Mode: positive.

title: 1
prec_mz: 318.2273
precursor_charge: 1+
95.086 | 56 = C7H11+
167.143 | 270 = C11H19O+ loss of C5H13NO4
173.132 | 43 = C13H17+ loss of C3H15NO5
201.127 | 59 = C14H17O+ loss of C2H15NO4
209.154 | 57 = C13H21O2+ loss of C3H11NO3
215.164 | 49 = C12H23O3+ loss of C4H9NO2
219.138 | 80 = C14H19O2+ loss of C2H13NO3
237.148 | 347 = C14H21O3+ loss of C2H11NO2
255.159 | 1000 = C14H23O4+ loss of C2H9NO
269.175 | 263 = C15H25O4+ loss of CH7NO
END
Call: Likely formula C16H28O5 ([M+NH4]+, ion C16H32NO5+). Confidence 0.96. tR 9.8 min.
Ranked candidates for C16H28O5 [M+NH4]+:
  dimethyl 3-oxotetradecanedioate, COC(=O)CCCCCCCCCCC(=O)CC(=O)OC: 0.33
  not listed: 0.67

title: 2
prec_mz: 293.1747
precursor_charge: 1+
85.065 | 80 = C5H9O+
159.117 | 39
163.075 | 44 = C10H11O2+ loss of C7H14O2
177.091 | 101 = C11H13O2+ loss of C6H12O2
215.179 | 39
219.138 | 1000 = C14H19O2+ loss of C3H6O2
233.154 | 45 = C15H21O2+ loss of C2H4O2
261.148 | 230 = C16H21O3+ loss of CH4O
261.185 | 94
293.172 | 111 = C17H25O4+ precursor
END
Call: Composition C17H25O4+; not identified further. Confidence 1.00. tR 10.5 min.

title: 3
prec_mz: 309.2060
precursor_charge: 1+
115.039 | 1000 = C5H7O3+ loss of C13H22O
133.101 | 257 = C10H13+ loss of C8H16O4
137.060 | 276 = C8H9O2+ loss of C10H20O2
165.055 | 383 = C9H9O3+ loss of C9H20O
179.107 | 289 = C11H15O2+ loss of C7H14O2
193.122 | 849 = C12H17O2+ loss of C6H12O2
221.117 | 596 = C13H17O3+ loss of C5H12O
249.185 | 405 = C16H25O2+ loss of C2H4O2
253.143 | 313 = C14H21O4+ loss of C4H8
281.211 | 621 = C17H29O3+ loss of CO
END
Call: Composition C18H29O4+; not identified further. Confidence 1.00. tR 10.2 min.

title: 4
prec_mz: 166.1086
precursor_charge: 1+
83.024 | 35
84.028 | 27
124.087 | 106 = C6H10N3+ loss of CH2N2
125.082 | 1000 = C5H9N4+ loss of C2H3N
149.082 | 184 = C7H9N4+ loss of NH3
166.109 | 301 = C7H12N5+ precursor
END
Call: Composition C7H12N5+; not identified further. Confidence 1.00. tR 11.1 min.

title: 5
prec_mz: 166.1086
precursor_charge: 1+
83.024 | 41
84.027 | 27
84.044 | 20
124.087 | 117 = C6H10N3+ loss of CH2N2
125.082 | 1000 = C5H9N4+ loss of C2H3N
149.082 | 175 = C7H9N4+ loss of NH3
166.109 | 329 = C7H12N5+ precursor
END
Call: Composition C7H12N5+; not identified further. Confidence 1.00. tR 11.6 min.

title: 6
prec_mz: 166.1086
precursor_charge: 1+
83.024 | 40
84.027 | 21
124.087 | 98 = C6H10N3+ loss of CH2N2
125.082 | 1000 = C5H9N4+ loss of C2H3N
149.082 | 174 = C7H9N4+ loss of NH3
166.109 | 320 = C7H12N5+ precursor
END
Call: Composition C7H12N5+; not identified further. Confidence 1.00. tR 11.4 min.

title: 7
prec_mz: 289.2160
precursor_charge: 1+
81.070 | 124 = C6H9+
95.085 | 140 = C7H11+ loss of C12H18O2
105.070 | 196 = C8H9+ loss of C11H20O2
119.086 | 157 = C9H11+ loss of C10H18O2
133.101 | 181 = C10H13+ loss of C9H16O2
145.101 | 125 = C11H13+ loss of C8H16O2
171.138 | 1000 = C10H19O2+ loss of C9H10
173.132 | 186 = C13H17+ loss of C6H12O2
239.179 | 137 = C18H23+ loss of CH6O2
289.215 | 461 = C19H29O2+ precursor
END
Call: Composition C19H29O2+; not identified further. Confidence 1.00. tR 10.7 min.

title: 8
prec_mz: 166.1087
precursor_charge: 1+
83.024 | 47
84.027 | 29
84.045 | 23
124.087 | 139 = C6H10N3+ loss of CH2N2
125.082 | 1000 = C5H9N4+ loss of C2H3N
149.082 | 166 = C7H9N4+ loss of NH3
166.109 | 305 = C7H12N5+ precursor
END
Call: Composition C7H12N5+; not identified further. Confidence 1.00. tR 10.9 min.

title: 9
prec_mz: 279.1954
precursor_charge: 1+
81.070 | 341 = C6H9+ loss of C11H18O3
95.086 | 313 = C7H11+ loss of C10H16O3
107.086 | 298 = C8H11+ loss of C9H16O3
121.101 | 303 = C9H13+ loss of C8H14O3
131.086 | 289 = C10H11+ loss of C7H16O3
145.101 | 370 = C11H13+ loss of C6H14O3
159.117 | 287 = C12H15+ loss of C5H12O3
219.175 | 775 = C15H23O+ loss of C2H4O2
247.169 | 1000 = C16H23O2+ loss of CH4O
279.196 | 330 = C17H27O3+ precursor
END
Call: Composition C17H27O3+; not identified further. Confidence 0.99. tR 10.4 min.

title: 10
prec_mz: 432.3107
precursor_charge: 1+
98.097 | 137 = C6H12N+
107.086 | 155 = C8H11+
109.101 | 198 = C8H13+
119.086 | 172 = C9H11+
121.101 | 132 = C9H13+
147.080 | 131 = C10H11O+
149.133 | 212 = C11H17+
396.290 | 247 = C26H38NO2+ loss of 2 H2O
414.300 | 1000 = C26H40NO3+ loss of H2O
432.311 | 519 = C26H42NO4+ precursor
END
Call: Composition C26H42NO4+; not identified further. Confidence 1.00. tR 11.2 min.

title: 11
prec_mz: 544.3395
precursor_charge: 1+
86.097 | 172 = C5H12N+
95.086 | 60 = C7H11+
104.107 | 824 = C5H14NO+
107.086 | 63 = C8H11+
125.000 | 78 = C2H6O4P+
133.101 | 68 = C10H13+
184.073 | 1000 = C5H15NO4P+
255.121 | 52
526.332 | 76
544.332 | 147
END
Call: Fragments are those of a lysophosphatidylcholine. Mass fits LPC 20:4, C28H50NO7P, as [M+H]+. The chain is known only by its carbons and double bonds. tR 9.9 min.

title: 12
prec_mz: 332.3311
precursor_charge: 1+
91.054 | 367 = C7H7+
119.086 | 10
195.174 | 9
223.169 | 24
240.269 | 233 = C16H34N+ loss of C7H8
251.164 | 29
269.174 | 34
283.192 | 10
315.194 | 8
332.331 | 1000 = C23H42N+ precursor
END
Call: [M]+ of C23H42N: Benzyl-dimethyl-tetradecylammonium, CCCCCCCCCCCCCC[N+](C)(C)Cc1ccccc1, or an isomer much like it. Class: Benzene and substituted derivatives. Confidence 0.96. tR 10.2 min.
Ranked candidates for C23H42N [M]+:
  Benzyl-dimethyl-tetradecylammonium, CCCCCCCCCCCCCC[N+](C)(C)Cc1ccccc1: 0.96
  not listed: 0.04

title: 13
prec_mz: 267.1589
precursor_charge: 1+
109.065 | 62 = C7H9O+ loss of C8H14O3
133.101 | 64 = C10H13+ loss of C5H10O4
151.075 | 135 = C9H11O2+ loss of C6H12O2
189.164 | 65 = C14H21+ loss of CH2O4
193.122 | 1000 = C12H17O2+ loss of C3H6O2
207.174 | 71
235.134 | 100 = C14H19O3+ loss of CH4O
235.169 | 295
249.185 | 77
267.159 | 243 = C15H23O4+ precursor
END
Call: Likely formula C15H22O4 ([M+H]+, ion C15H23O4+). Confidence 0.92. tR 10.1 min.

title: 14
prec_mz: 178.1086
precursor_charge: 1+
95.060 | 312 = C5H7N2+ loss of C3H5N3
96.056 | 327 = C4H6N3+ loss of C4H6N2
110.071 | 174 = C5H8N3+ loss of C3H4N2
120.056 | 228 = C6H6N3+ loss of C2H6N2
124.087 | 128 = C6H10N3+ loss of C2H2N2
136.087 | 226 = C7H10N3+ loss of CH2N2
137.082 | 1000 = C6H9N4+ loss of C2H3N
151.098 | 137 = C7H11N4+ loss of HCN
161.082 | 732 = C8H9N4+ loss of NH3
178.109 | 649 = C8H12N5+ precursor
END
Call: Composition C8H12N5+; not identified further. Confidence 1.00. tR 11.6 min.

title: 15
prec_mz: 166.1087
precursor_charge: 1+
83.024 | 37
84.027 | 24
84.056 | 21
124.087 | 97 = C6H10N3+ loss of CH2N2
125.082 | 1000 = C5H9N4+ loss of C2H3N
149.082 | 184 = C7H9N4+ loss of NH3
166.109 | 318 = C7H12N5+ precursor
END
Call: Composition C7H12N5+; not identified further. Confidence 1.00. tR 11.3 min.

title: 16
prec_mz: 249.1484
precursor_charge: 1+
81.070 | 157 = C6H9+ loss of C9H12O3
107.086 | 214 = C8H11+ loss of C7H10O3
119.086 | 134 = C9H11+ loss of C6H10O3
133.101 | 116 = C10H13+ loss of C5H8O3
137.060 | 1000 = C8H9O2+ loss of C7H12O
161.096 | 346 = C11H13O+ loss of C4H8O2
175.112 | 108 = C12H15O+ loss of C3H6O2
175.148 | 109 = C13H19+ loss of C2H2O3
189.127 | 172 = C13H17O+ loss of C2H4O2
249.149 | 310 = C15H21O3+ precursor
END
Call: Likely formula C15H20O3 ([M+H]+, ion C15H21O3+). Confidence 0.80. tR 10.2 min.

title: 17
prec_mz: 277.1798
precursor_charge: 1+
137.060 | 51 = C8H9O2+ loss of C9H16O
161.060 | 40 = C10H9O2+ loss of C7H16O
161.096 | 865 = C11H13O+ loss of C6H12O2
163.075 | 90 = C10H11O2+ loss of C7H14O
165.055 | 492 = C9H9O3+ loss of C8H16
175.112 | 221 = C12H15O+ loss of C5H10O2
179.107 | 288 = C11H15O2+ loss of C6H10O
203.107 | 587 = C13H15O2+ loss of C4H10O
219.138 | 105 = C14H19O2+ loss of C3H6O
221.117 | 1000 = C13H17O3+ loss of C4H8
END
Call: Composition C17H25O3+; not identified further. Confidence 1.00. tR 10.3 min.

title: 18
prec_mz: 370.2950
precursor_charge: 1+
85.101 | 198 = C6H13+
89.060 | 266
93.070 | 93 = C7H9+
121.065 | 716 = C8H9O+
133.086 | 189
139.075 | 68 = C8H11O2+
147.081 | 43 = C10H11O+
165.091 | 546 = C10H13O2+
209.117 | 43
227.128 | 1000 = C12H19O4+ loss of C9H21N
END
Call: Likely formula C21H36O4 ([M+NH4]+, ion C21H40NO4+). Class: Phenol ethers. Confidence 0.99. tR 10.6 min.
Ranked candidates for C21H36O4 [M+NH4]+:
  CCCCCCC(C)(C)c1ccc(OCCOCCOCCO)cc1: 0.29
  not listed: 0.71

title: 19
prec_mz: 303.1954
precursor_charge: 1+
83.049 | 189 = C5H7O+
93.070 | 292 = C7H9+
95.086 | 192 = C7H11+
111.044 | 625 = C6H7O2+ loss of C13H20O
115.075 | 237 = C6H11O2+ loss of C13H16O
129.055 | 351 = C6H9O3+ loss of C13H18
145.101 | 302 = C11H13+ loss of C8H14O3
149.060 | 1000 = C9H9O2+ loss of C10H18O
271.169 | 272 = C18H23O2+ loss of CH4O
303.195 | 354 = C19H27O3+ precursor
END
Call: Composition C19H27O3+; not identified further. Confidence 1.00. tR 10.5 min.

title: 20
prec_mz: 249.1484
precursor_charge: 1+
85.029 | 1000 = C4H5O2+ loss of C11H16O
107.049 | 113 = C7H7O+ loss of C8H14O2
107.085 | 108 = C8H11+ loss of C7H10O3
119.086 | 122 = C9H11+ loss of C6H10O3
127.039 | 418 = C6H7O3+ loss of C9H14
147.117 | 114 = C11H15+ loss of C4H6O3
175.112 | 120 = C12H15O+ loss of C3H6O2
189.128 | 177 = C13H17O+ loss of C2H4O2
217.122 | 174 = C14H17O2+ loss of CH4O
249.149 | 449 = C15H21O3+ precursor
END
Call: Composition C15H21O3+; not identified further. Confidence 1.00. tR 10.1 min.

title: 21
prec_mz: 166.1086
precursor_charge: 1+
83.024 | 33
84.028 | 21
124.087 | 115 = C6H10N3+ loss of CH2N2
125.082 | 1000 = C5H9N4+ loss of C2H3N
149.082 | 163 = C7H9N4+ loss of NH3
166.109 | 349 = C7H12N5+ precursor
END
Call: Composition C7H12N5+; not identified further. Confidence 1.00. tR 11.0 min.

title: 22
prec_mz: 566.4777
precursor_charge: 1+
83.086 | 50 = C6H11+
90.055 | 1000 = C3H8NO2+
95.086 | 38
97.101 | 49 = C7H13+
121.101 | 69 = C9H13+
135.117 | 58 = C10H15+
237.221 | 106 = C16H29O+
266.248 | 48 = C17H32NO+
326.269 | 405 = C19H36NO3+
344.279 | 96 = C19H38NO4+
END
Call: Composition C34H64NO5+; not identified further. Confidence 0.99. tR 11.7 min.

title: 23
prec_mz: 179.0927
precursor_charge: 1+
95.060 | 242 = C5H7N2+ loss of C3H4N2O
96.056 | 27
97.040 | 232 = C4H5N2O+ loss of C4H6N2
110.071 | 39
120.055 | 52 = C6H6N3+ loss of C2H5NO
122.072 | 42 = C6H8N3+ loss of C2H3NO
137.082 | 1000 = C6H9N4+ loss of C2H2O
138.067 | 43 = C6H8N3O+ loss of C2H3N
162.086 | 30
179.093 | 179 = C8H11N4O+ precursor
END
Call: Composition C8H11N4O+; not identified further. Confidence 0.96. tR 11.1 min.

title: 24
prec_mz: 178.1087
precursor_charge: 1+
95.060 | 349 = C5H7N2+ loss of C3H5N3
96.056 | 343 = C4H6N3+ loss of C4H6N2
110.071 | 199 = C5H8N3+ loss of C3H4N2
120.056 | 188 = C6H6N3+ loss of C2H6N2
124.087 | 173 = C6H10N3+ loss of C2H2N2
136.087 | 195 = C7H10N3+ loss of CH2N2
137.082 | 1000 = C6H9N4+ loss of C2H3N
151.098 | 128 = C7H11N4+ loss of HCN
161.082 | 795 = C8H9N4+ loss of NH3
178.109 | 688 = C8H12N5+ precursor
END
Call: Composition C8H12N5+; not identified further. Confidence 1.00. tR 11.2 min.

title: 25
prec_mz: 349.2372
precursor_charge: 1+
107.086 | 147 = C8H11+
125.096 | 158 = C8H13O+
135.117 | 168 = C10H15+
163.075 | 274 = C10H11O2+ loss of C11H22O2
191.107 | 306 = C12H15O2+ loss of C9H18O2
231.159 | 134 = C12H23O4+ loss of C9H10
233.154 | 283 = C15H21O2+ loss of C6H12O2
261.185 | 1000 = C17H25O2+ loss of C4H8O2
317.211 | 571 = C20H29O3+ loss of CH4O
349.238 | 170 = C21H33O4+ precursor
END
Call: Likely formula C21H32O4 ([M+H]+, ion C21H33O4+). Confidence 0.90. tR 11.0 min.

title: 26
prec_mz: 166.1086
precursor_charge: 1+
83.024 | 40
84.027 | 24
124.087 | 119 = C6H10N3+ loss of CH2N2
125.082 | 1000 = C5H9N4+ loss of C2H3N
149.082 | 174 = C7H9N4+ loss of NH3
166.109 | 301 = C7H12N5+ precursor
END
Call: Composition C7H12N5+; not identified further. Confidence 1.00. tR 11.5 min.

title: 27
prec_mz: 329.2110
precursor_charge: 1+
81.070 | 324 = C6H9+
91.054 | 191 = C7H7+
93.070 | 220 = C7H9+
95.085 | 210 = C7H11+
105.070 | 221 = C8H9+
131.085 | 200 = C10H11+ loss of C11H18O3
217.086 | 295 = C13H13O3+ loss of C8H16
273.148 | 577 = C17H21O3+ loss of C4H8
297.185 | 393 = C20H25O2+ loss of CH4O
329.212 | 1000 = C21H29O3+ precursor
END
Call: Composition C21H29O3+; not identified further. Confidence 1.00. tR 10.6 min.

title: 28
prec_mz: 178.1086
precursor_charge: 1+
95.060 | 354 = C5H7N2+ loss of C3H5N3
96.056 | 363 = C4H6N3+ loss of C4H6N2
110.071 | 229 = C5H8N3+ loss of C3H4N2
120.056 | 184 = C6H6N3+ loss of C2H6N2
124.087 | 137 = C6H10N3+ loss of C2H2N2
136.087 | 240 = C7H10N3+ loss of CH2N2
137.082 | 1000 = C6H9N4+ loss of C2H3N
151.098 | 125 = C7H11N4+ loss of HCN
161.082 | 758 = C8H9N4+ loss of NH3
178.109 | 654 = C8H12N5+ precursor
END
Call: Composition C8H12N5+; not identified further. Confidence 1.00. tR 11.5 min.

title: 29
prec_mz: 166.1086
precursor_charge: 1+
83.024 | 46
84.028 | 23
124.087 | 118 = C6H10N3+ loss of CH2N2
125.082 | 1000 = C5H9N4+ loss of C2H3N
149.082 | 172 = C7H9N4+ loss of NH3
166.109 | 313 = C7H12N5+ precursor
END
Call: Composition C7H12N5+; not identified further. Confidence 1.00. tR 11.7 min.

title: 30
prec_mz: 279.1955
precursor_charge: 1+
119.086 | 28
131.085 | 35
145.101 | 197 = C11H13+ loss of C6H14O3
159.117 | 193 = C12H15+ loss of C5H12O3
191.107 | 135 = C12H15O2+ loss of C5H12O
201.164 | 234 = C15H21+ loss of C2H6O3
205.122 | 86 = C13H17O2+ loss of C4H10O
219.174 | 64 = C15H23O+ loss of C2H4O2
247.169 | 1000 = C16H23O2+ loss of CH4O
279.196 | 46 = C17H27O3+ precursor
END
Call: Composition C17H27O3+; not identified further. Confidence 1.00. tR 10.3 min.

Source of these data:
Source given for the study: Ocean Environmental Samples
Instrument: Q Exactive
Method: Q Exactive LC-MS
Data set: 220420 PlumesBlooms EnvMetabOrbi
Tags: Ocean
Accession: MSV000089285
